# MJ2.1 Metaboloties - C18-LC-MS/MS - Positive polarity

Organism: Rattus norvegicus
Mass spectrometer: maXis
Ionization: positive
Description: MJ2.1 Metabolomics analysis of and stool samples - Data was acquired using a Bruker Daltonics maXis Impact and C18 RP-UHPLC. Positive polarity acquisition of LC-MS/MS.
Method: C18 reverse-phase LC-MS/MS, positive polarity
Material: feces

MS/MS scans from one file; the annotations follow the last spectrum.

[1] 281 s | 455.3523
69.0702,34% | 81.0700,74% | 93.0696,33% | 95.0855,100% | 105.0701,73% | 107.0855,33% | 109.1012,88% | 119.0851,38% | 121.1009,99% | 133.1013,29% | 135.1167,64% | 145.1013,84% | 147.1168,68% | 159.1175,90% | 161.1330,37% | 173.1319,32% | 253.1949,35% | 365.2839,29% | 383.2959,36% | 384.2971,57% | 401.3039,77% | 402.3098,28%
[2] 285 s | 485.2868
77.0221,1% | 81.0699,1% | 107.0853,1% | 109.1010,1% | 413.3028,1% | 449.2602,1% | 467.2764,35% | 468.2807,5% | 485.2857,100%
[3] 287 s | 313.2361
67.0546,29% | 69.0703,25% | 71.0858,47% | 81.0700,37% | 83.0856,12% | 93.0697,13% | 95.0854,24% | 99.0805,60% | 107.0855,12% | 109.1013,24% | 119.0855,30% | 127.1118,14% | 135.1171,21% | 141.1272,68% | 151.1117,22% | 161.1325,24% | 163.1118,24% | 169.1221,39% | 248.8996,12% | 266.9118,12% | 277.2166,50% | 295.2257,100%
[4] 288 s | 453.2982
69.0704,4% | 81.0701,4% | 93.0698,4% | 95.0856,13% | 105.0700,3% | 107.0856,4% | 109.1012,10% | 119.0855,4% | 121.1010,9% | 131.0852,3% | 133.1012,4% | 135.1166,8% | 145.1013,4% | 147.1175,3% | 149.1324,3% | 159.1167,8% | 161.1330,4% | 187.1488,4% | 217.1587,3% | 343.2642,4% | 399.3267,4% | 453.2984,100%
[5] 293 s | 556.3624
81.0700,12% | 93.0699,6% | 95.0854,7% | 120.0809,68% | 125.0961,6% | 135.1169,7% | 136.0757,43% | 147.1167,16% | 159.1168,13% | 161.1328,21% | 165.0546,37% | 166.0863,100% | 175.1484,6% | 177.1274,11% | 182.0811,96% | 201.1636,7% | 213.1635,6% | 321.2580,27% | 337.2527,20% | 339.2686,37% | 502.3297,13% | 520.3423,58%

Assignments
1 (455.3523): Composition C30H47O3+; not identified further. (p = 0.99).
Annotated peaks: m/z 401.3039 C26H41O3+ loss of C4H6; m/z 383.2959 C26H39O2+ loss of C4H8O; m/z 365.2839 C26H37O+ loss of C4H10O2; m/z 253.1949 C19H25+; m/z 173.1319 C13H17+; m/z 161.1330 C12H17+; m/z 159.1175 C12H15+; m/z 147.1168 C11H15+; m/z 145.1013 C11H13+; m/z 135.1167 C10H15+; m/z 133.1013 C10H13+; m/z 121.1009 C9H13+; m/z 119.0851 C9H11+; m/z 109.1012 C8H13+; m/z 107.0855 C8H11+; m/z 105.0701 C8H9+; m/z 95.0855 C7H11+; m/z 93.0696 C7H9+; m/z 81.0700 C6H9+; m/z 69.0702 C5H9+
2 (485.2868): Ion C27H42NaO6+, likely [M+Na]+ of C27H42O6; structure open.
Annotated peaks: m/z 485.2857 C27H42NaO6+ precursor; m/z 467.2764 C27H40NaO5+ loss of H2O
Possible structures for C27H42O6 [M+Na]+ (probability): 2-dehydroecdysone, CC(C(O)CCC(C)(C)O)C1CCC2(O)C3=CC(=O)C4CC(O)C(=O)CC4(C)C3CCC12C, p=0.09; shidasterone, CC1(C)CCC(C(C)(O)C2CCC3(O)C4=CC(=O)C5CC(O)C(O)CC5(C)C4CCC23C)O1, p=0.07; other, p=0.84
3 (313.2361): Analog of FA 18:2;O; mass difference +15.9949, +O. 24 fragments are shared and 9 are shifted. Ion C18H33O4+, neutral C18H32O4. The link is tentative.
Annotated peaks: m/z 295.2257 C18H31O3+ loss of H2O; m/z 277.2166 C18H29O2+ loss of 2 H2O; m/z 169.1221 C10H17O2+; m/z 163.1118 C11H15O+; m/z 161.1325 C12H17+; m/z 151.1117 C10H15O+; m/z 135.1171 C10H15+; m/z 127.1118 C8H15O+; m/z 119.0855 C9H11+; m/z 109.1013 C8H13+; m/z 107.0855 C8H11+; m/z 99.0805 C6H11O+; m/z 95.0854 C7H11+; m/z 93.0697 C7H9+; m/z 83.0856 C6H11+; m/z 81.0700 C6H9+; m/z 71.0858 C5H11+; m/z 69.0703 C5H9+; m/z 67.0546 C5H7+
4 (453.2982): Ion formula probably C29H41O4+. (p = 0.54).
Annotated peaks: m/z 453.2984 C29H41O4+ precursor; m/z 343.2642 C23H35O2+; m/z 217.1587 C15H21O+; m/z 187.1488 C14H19+; m/z 161.1330 C12H17+; m/z 159.1167 C12H15+; m/z 149.1324 C11H17+; m/z 147.1175 C11H15+; m/z 145.1013 C11H13+; m/z 135.1166 C10H15+; m/z 133.1012 C10H13+; m/z 131.0852 C10H11+; m/z 121.1010 C9H13+; m/z 119.0855 C9H11+; m/z 109.1012 C8H13+; m/z 107.0856 C8H11+; m/z 105.0700 C8H9+; m/z 95.0856 C7H11+; m/z 93.0698 C7H9+; m/z 81.0701 C6H9+; m/z 69.0704 C5H9+
5 (556.3624): Ion C33H50NO6+, likely [M+H]+ of C33H49NO6; structure open.
Annotated peaks: m/z 520.3423 C33H46NO4+ loss of 2 H2O; m/z 502.3297 C33H44NO3+ loss of 3 H2O; m/z 339.2686 C24H35O+; m/z 337.2527 C24H33O+; m/z 321.2580 C24H33+; m/z 213.1635 C16H21+; m/z 201.1636 C15H21+; m/z 182.0811 C9H12NO3+; m/z 177.1274 C12H17O+; m/z 175.1484 C13H19+; m/z 166.0863 C9H12NO2+; m/z 165.0546 C9H9O3+; m/z 161.1328 C12H17+; m/z 159.1168 C12H15+; m/z 147.1167 C11H15+; m/z 136.0757 C8H10NO+; m/z 135.1169 C10H15+; m/z 125.0961 C8H13O+; m/z 120.0809 C8H10N+; m/z 95.0854 C7H11+; m/z 93.0699 C7H9+; m/z 81.0700 C6H9+
Possible structures for C33H49NO6 [M+H]+ (probability): Tyr-HDCA, CC(CCC(=O)NC(Cc1ccc(O)cc1)C(=O)O)C1CCC2C3CC(O)C4CC(O)CCC4(C)C3CCC12C (in silico), p=0.18; Tyr-DCA, CC(CCC(=O)NC(Cc1ccc(O)cc1)C(=O)O)C1CCC2C3CCC4CC(O)CCC4(C)C3CC(O)C12C, p=0.03; other, p=0.79
